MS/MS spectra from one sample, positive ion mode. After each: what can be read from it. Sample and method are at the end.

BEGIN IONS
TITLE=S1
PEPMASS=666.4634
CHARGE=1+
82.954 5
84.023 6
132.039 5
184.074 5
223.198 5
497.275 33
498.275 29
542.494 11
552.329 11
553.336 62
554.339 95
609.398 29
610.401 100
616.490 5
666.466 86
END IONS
No annotation. Elutes at 27.6 min.

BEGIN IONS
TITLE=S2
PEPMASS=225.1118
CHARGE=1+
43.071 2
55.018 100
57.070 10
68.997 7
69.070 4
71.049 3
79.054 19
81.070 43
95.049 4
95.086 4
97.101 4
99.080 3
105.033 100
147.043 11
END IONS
Peaks explained: 105.033 C7H5O+, 81.070 C6H9+, 79.054 C6H7+, 55.018 C3H3O+. Composition C12H17O4+; not identified further. (p = 0.99). Elutes at 27.6 min.

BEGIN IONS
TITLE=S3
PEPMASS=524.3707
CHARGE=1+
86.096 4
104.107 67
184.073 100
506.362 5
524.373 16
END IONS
Fragments are those of a lysophosphatidylcholine. Mass fits LPC 18:0, C26H54NO7P, as [M+H]+. Elutes at 27.6 min.

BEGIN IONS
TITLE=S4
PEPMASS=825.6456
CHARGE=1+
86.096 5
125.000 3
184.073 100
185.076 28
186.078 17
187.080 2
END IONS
Unknown. Elutes at 27.6 min.

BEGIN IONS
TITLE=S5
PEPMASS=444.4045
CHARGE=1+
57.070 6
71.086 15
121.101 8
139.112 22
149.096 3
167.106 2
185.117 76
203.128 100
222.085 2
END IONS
Assigned ions: 203.128 C10H19O4+, 185.117 C10H17O3+, 139.112 C9H15O+, 121.101 C9H13+, 71.086 C5H11+, 57.070 C4H9+. Composition C26H54NO4+; not identified further. Likely class: Fatty Acyls. (p = 1.00). Elutes at 27.7 min.

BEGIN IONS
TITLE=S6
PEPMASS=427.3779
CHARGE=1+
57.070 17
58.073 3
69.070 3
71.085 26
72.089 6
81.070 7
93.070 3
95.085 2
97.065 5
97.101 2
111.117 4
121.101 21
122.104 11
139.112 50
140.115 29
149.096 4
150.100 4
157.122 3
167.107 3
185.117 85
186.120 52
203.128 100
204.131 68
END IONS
Main product ions: 203.128 C10H19O4+, 185.117 C10H17O3+, 139.112 C9H15O+. C26H51O4+; most likely C26H50O4 as [M+H]+. No structure assigned. Likely class: Fatty Acyls. (p = 0.99). Elutes at 27.7 min.
Ranked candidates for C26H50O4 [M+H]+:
bis (2ethylhexyl) sebacate, CCCCC(CC)COC(=O)CCCCCCCCC(=O)OCC(CC)CCCC, p=10%
Dioctyl sebacate, CCCCCCCCOC(=O)CCCCCCCCC(=O)OCCCCCCCC, p=10%
bis(6-methylheptyl) decanedioate, CC(C)CCCCCOC(=O)CCCCCCCCC(=O)OCCCCCC(C)C, p=3%
something else, p=77%

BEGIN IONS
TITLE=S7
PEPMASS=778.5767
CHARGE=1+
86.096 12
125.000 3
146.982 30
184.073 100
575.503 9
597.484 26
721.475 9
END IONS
No annotation. Elutes at 27.7 min.

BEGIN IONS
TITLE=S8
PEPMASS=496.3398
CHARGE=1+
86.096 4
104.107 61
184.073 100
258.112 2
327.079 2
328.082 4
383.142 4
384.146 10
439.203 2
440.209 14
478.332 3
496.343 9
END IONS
LPC 16:0, C24H50NO7P, [M+H]+; lysophosphatidylcholine by its class-specific fragments. Elutes at 27.7 min.

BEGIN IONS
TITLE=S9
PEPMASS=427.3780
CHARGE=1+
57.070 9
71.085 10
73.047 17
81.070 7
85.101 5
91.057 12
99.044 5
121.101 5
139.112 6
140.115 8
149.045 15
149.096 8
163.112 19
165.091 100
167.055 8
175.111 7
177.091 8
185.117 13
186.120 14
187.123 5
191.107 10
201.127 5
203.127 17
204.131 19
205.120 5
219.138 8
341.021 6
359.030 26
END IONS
Fragment formulas: 203.127 C10H19O4+, 185.117 C10H17O3+, 165.091 C10H13O2+, 163.112 C11H15O+, 71.085 C5H11+, 57.070 C4H9+. C26H51O4+; most likely C26H50O4 as [M+H]+. No structure assigned. Likely class: Fatty Acyls. (p = 0.98). Elutes at 27.7 min.
Ranked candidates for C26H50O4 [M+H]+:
Dioctyl sebacate, CCCCCCCCOC(=O)CCCCCCCCC(=O)OCCCCCCCC, p=25%
bis (2ethylhexyl) sebacate, CCCCC(CC)COC(=O)CCCCCCCCC(=O)OCC(CC)CCCC, p=22%
bis(6-methylheptyl) decanedioate, CC(C)CCCCCOC(=O)CCCCCCCCC(=O)OCCCCCC(C)C, p=4%
something else, p=49%

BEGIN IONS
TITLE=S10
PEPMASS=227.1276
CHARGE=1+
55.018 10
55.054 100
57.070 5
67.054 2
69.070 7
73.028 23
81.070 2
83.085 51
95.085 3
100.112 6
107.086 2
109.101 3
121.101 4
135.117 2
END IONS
Composition C12H19O4+; not identified further. (p = 1.00). Elutes at 27.7 min.

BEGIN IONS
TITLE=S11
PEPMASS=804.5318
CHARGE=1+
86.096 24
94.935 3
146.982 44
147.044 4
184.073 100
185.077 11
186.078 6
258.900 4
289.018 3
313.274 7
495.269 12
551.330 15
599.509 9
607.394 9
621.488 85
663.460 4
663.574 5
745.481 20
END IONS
Unassigned. Elutes at 27.7 min.

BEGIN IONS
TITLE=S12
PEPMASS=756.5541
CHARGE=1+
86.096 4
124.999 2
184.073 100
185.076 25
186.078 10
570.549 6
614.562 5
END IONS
Fragments are those of a phosphatidylcholine. Mass fits PC 34:3, C42H78NO8P, as [M+H]+. Elutes at 27.8 min.

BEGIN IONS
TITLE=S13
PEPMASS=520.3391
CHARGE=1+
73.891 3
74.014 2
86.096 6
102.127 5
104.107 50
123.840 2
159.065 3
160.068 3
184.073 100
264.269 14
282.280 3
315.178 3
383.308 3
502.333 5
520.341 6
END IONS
lysophosphatidylcholine; LPC 18:2; C26H50NO7P; [M+H]+. Elutes at 27.8 min.

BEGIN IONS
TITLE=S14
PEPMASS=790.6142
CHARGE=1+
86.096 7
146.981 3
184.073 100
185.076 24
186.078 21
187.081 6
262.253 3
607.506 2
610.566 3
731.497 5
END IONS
No annotation. Elutes at 27.8 min.

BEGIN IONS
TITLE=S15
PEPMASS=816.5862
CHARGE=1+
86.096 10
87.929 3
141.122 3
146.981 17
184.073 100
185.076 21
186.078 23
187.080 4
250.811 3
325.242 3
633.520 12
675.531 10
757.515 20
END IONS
Composition C46H84NNaO7P+; not identified further. Likely class: Glycerophospholipids. Another ion of the same compound would help confirm this. (p = 0.95). Elutes at 27.8 min.

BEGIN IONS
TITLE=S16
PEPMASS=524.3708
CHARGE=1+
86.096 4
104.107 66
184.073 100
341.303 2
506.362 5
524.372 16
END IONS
Fragment formulas: 184.073 C5H15NO4P+, 104.107 C5H14NO+. lysophosphatidylcholine; LPC 18:0; C26H54NO7P; [M+H]+. Elutes at 27.8 min.

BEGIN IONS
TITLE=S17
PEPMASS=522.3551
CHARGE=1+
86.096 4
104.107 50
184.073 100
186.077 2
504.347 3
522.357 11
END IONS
[M+H]+ of LPC 18:1, C26H52NO7P (rule-based lipid annotation). Elutes at 27.8 min.

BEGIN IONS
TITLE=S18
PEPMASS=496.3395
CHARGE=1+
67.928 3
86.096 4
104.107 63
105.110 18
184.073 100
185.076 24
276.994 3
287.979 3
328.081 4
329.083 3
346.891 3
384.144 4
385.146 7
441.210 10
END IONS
Assigned ions: 184.073 C5H15NO4P+, 104.107 C5H14NO+, 86.096 C5H12N+. Fragments are those of a lysophosphatidylcholine. Mass fits LPC 16:0, C24H50NO7P, as [M+H]+. Elutes at 27.8 min.

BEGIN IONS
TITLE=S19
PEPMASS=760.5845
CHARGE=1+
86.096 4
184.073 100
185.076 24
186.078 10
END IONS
[M+H]+ of PC 34:1, C42H82NO8P (rule-based lipid annotation). Elutes at 27.8 min.

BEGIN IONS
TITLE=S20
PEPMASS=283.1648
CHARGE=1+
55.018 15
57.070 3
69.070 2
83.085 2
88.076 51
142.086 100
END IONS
Main product ions: 142.086 C7H12NO2+, 88.076 C4H10NO+. Tentative composition C14H23N2O4+. (p = 0.74). Elutes at 27.9 min.

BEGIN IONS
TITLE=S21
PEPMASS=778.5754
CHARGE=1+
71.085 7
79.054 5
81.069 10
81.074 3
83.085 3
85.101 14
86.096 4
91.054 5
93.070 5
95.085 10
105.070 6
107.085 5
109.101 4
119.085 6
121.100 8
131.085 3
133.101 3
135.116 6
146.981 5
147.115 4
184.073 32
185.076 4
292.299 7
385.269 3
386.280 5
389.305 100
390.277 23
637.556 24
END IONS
Composition C45H81NO7P+; not identified further. Likely class: Glycerophospholipids. (p = 1.00). Elutes at 27.9 min.

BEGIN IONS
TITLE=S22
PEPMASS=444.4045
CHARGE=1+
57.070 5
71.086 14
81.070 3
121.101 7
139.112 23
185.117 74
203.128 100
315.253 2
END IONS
Composition C26H54NO4+; not identified further. Likely class: Fatty Acyls. (p = 1.00). Elutes at 27.9 min.

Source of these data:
Source: Homo sapiens
Instrument: Orbitrap Eclipse
Material: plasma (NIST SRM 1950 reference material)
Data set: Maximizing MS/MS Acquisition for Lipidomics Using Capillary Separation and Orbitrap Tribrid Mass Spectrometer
